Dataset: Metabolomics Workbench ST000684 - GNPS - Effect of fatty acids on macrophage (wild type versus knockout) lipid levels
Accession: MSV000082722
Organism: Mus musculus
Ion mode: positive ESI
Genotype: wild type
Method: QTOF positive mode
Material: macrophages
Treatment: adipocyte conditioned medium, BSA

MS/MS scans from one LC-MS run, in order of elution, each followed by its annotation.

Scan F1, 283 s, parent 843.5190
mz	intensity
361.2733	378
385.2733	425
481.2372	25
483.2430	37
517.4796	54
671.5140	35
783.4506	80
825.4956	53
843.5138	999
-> Tentative composition C48H76O10P+.
Annotated peaks: 361.2733: C23H37O3+ | 385.2733: C25H37O3+ | 481.2372: C25H38O7P+ | 517.4796: C31H65O5+ | 671.5140: C42H72O4P+ | 843.5138: C48H76O10P+ (precursor)

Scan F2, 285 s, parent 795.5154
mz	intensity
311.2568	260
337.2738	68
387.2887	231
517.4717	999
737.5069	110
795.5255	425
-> Likely formula C44H75O10P ([M+H]+, ion C44H76O10P+). Class: Glycerophospholipids. (p = 0.97).
Annotated peaks: 311.2568: C19H35O3+ | 337.2738: C21H37O3+ | 387.2887: C25H39O3+ | 517.4717: C31H66O3P+ | 737.5069: C42H74O8P+ | 795.5255: C44H76O10P+ (precursor)

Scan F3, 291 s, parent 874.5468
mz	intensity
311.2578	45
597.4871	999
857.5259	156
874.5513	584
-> phosphatidylinositol; PI 36:5; C45H77O13P; [M+NH4]+.
Annotated peaks: 311.2578: C19H35O3+ | 874.5513: C45H81NO13P+ (precursor)

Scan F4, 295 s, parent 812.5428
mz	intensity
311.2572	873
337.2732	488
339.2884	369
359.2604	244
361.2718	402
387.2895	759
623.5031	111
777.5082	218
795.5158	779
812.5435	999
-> Composition C44H79NO10P+; not identified further. Class: Glycerophospholipids. (p = 0.95).
Annotated peaks: 311.2572: C19H35O3+ | 337.2732: C21H37O3+ | 339.2884: C21H39O3+ | 359.2604: C26H33N+• | 361.2718: C23H37O3+ | 387.2895: C25H39O3+ | 777.5082: C44H74O9P+ | 795.5158: C44H76O10P+ | 812.5435: C44H79NO10P+ (precursor)

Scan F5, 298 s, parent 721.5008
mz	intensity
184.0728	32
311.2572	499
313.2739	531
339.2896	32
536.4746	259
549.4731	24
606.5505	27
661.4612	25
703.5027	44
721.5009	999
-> Likely formula C38H73O10P ([M+H]+, ion C38H74O10P+). Class: Glycerophospholipids. (p = 0.92).
Annotated peaks: 311.2572: C19H35O3+ | 313.2739: C19H37O3+ | 339.2896: C21H39O3+ | 549.4731: C31H65O7+ | 721.5009: C38H74O10P+ (precursor)

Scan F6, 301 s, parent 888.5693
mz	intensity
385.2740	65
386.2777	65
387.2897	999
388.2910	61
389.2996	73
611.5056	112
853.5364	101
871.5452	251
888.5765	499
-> Likely formula C50H79O10P ([M+NH4]+, ion C50H83NO10P+). Class: Glycerophospholipids. (p = 0.93).
Annotated peaks: 385.2740: C25H37O3+ | 387.2897: C25H39O3+ | 853.5364: C50H78O9P+ | 871.5452: C50H80O10P+ | 888.5765: C50H83NO10P+ (precursor)

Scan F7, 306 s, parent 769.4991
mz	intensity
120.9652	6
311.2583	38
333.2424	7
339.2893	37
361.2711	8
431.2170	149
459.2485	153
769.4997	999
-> Likely formula C40H75O10P ([M+Na]+, ion C40H75NaO10P+). Class: Glycerophospholipids. (p = 0.91).
Annotated peaks: 311.2583: C19H35O3+ | 333.2424: C21H33O3+ | 339.2893: C21H39O3+ | 769.4997: C40H75NaO10P+ (precursor)

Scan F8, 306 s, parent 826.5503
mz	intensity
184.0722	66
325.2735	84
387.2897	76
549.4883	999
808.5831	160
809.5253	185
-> [M+NH4]+ of PI 32:1, C41H77O13P. (p = 0.98).
Annotated peaks: 184.0722: C5H15NO4P+ | 325.2735: C20H37O3+ | 387.2897: C25H39O3+ | 549.4883: C35H65O4+

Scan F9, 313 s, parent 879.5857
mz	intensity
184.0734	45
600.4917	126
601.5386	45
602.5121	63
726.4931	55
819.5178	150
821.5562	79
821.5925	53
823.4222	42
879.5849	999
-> Composition C48H84N2O10P+; not identified further. Another ion of the same compound would help confirm this. (p = 0.94).
Annotated peaks: 184.0734: C5H15NO4P+ | 601.5386: C36H73O6+ | 602.5121: C38H68NO4+ | 819.5178: C46H76O10P+ | 821.5562: C46H80NO9P+• | 821.5925: C47H84NO8P+• | 879.5849: C48H84N2O10P+ (precursor)

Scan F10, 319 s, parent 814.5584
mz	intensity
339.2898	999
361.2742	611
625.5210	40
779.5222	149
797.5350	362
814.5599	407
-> Likely formula C44H77O10P ([M+NH4]+, ion C44H81NO10P+). Class: Glycerophospholipids. (p = 0.99).
Annotated peaks: 339.2898: C21H39O3+ | 361.2742: C23H37O3+ | 625.5210: C41H69O4+ | 779.5222: C44H76O9P+ | 797.5350: C44H78O10P+ | 814.5599: C44H81NO10P+ (precursor)

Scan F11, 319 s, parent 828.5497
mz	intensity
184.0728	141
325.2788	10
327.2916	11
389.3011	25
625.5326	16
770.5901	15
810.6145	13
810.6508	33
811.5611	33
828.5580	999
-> phosphatidylcholine; PC 40:9; C48H78NO8P; [M+H]+.
Annotated peaks: 184.0728: C5H15NO4P+ | 828.5580: C48H79NO8P+ (precursor)

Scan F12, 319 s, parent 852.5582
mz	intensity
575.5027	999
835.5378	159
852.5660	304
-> Fragments are those of a phosphatidylinositol. Mass fits PI 34:2, C43H79O13P, as [M+NH4]+.
Annotated peaks: 575.5027: C37H67O4+ | 852.5660: C43H83NO13P+ (precursor)

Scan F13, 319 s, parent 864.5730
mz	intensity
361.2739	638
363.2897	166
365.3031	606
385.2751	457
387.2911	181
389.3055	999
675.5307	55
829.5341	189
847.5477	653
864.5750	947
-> Tentative composition C48H83NO10P+.
Annotated peaks: 361.2739: C23H37O3+ | 363.2897: C23H39O3+ | 365.3031: C23H41O3+ | 385.2751: C25H37O3+ | 389.3055: C25H41O3+ | 829.5341: C48H78O9P+ | 847.5477: C48H80O10P+ | 864.5750: C48H83NO10P+ (precursor)

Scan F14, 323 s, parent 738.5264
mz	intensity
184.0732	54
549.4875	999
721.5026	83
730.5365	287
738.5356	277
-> Likely formula C38H73O10P ([M+NH4]+, ion C38H77NO10P+). Class: Glycerophospholipids. (p = 0.92).
Annotated peaks: 184.0732: C5H15NO4P+ | 549.4875: C35H65O4+ | 721.5026: C38H74O10P+ | 738.5356: C38H77NO10P+ (precursor)

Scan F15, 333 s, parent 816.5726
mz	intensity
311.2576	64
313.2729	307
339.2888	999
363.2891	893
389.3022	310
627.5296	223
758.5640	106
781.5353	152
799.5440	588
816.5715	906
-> Likely formula C44H79O10P ([M+NH4]+, ion C44H83NO10P+). Class: Glycerophospholipids. (p = 0.98).
Annotated peaks: 311.2576: C19H35O3+ | 313.2729: C19H37O3+ | 339.2888: C21H39O3+ | 363.2891: C23H39O3+ | 389.3022: C25H41O3+ | 758.5640: C42H81NO8P+ | 781.5353: C44H78O9P+ | 799.5440: C44H80O10P+ | 816.5715: C44H83NO10P+ (precursor)

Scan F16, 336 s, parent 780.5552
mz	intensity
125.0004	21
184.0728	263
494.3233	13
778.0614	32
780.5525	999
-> Level 3: PC 36:5 | C44H78NO8P | [M+H]+.
Annotated peaks: 125.0004: C2H6O4P+ | 184.0728: C5H15NO4P+ | 494.3233: C24H49NO7P+ | 780.5525: C44H79NO8P+ (precursor)

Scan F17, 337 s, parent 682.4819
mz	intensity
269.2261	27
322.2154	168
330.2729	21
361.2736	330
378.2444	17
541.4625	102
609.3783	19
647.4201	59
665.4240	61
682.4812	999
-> Likely formula C38H68NO7P ([M+H]+, ion C38H69NO7P+). Class: Glycerophospholipids. (p = 0.94).
Annotated peaks: 269.2261: C20H29+ | 361.2736: C23H37O3+ | 541.4625: C36H61O3+ | 682.4812: C38H69NO7P+ (precursor)

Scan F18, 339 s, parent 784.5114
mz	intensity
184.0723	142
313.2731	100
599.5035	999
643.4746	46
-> Lipid: PS 36:4 (C42H74NO10P, [M+H]+).
Annotated peaks: 313.2731: C19H37O3+ | 599.5035: C39H67O4+

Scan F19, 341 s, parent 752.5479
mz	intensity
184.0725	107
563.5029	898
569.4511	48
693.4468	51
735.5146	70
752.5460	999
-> Level 3: PG 33:1 | C39H75O10P | [M+NH4]+.
Annotated peaks: 563.5029: C36H67O4+ | 569.4511: C30H66O7P+ | 735.5146: C39H76O10P+ | 752.5460: C39H79NO10P+ (precursor)

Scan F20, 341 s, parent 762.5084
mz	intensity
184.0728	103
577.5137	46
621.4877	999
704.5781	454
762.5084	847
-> Composition C43H73NO8P+; not identified further. Class: Glycerophospholipids. (p = 0.98).
Annotated peaks: 184.0728: C5H15NO4P+ | 621.4877: C41H65O4+ | 762.5084: C43H73NO8P+ (precursor)
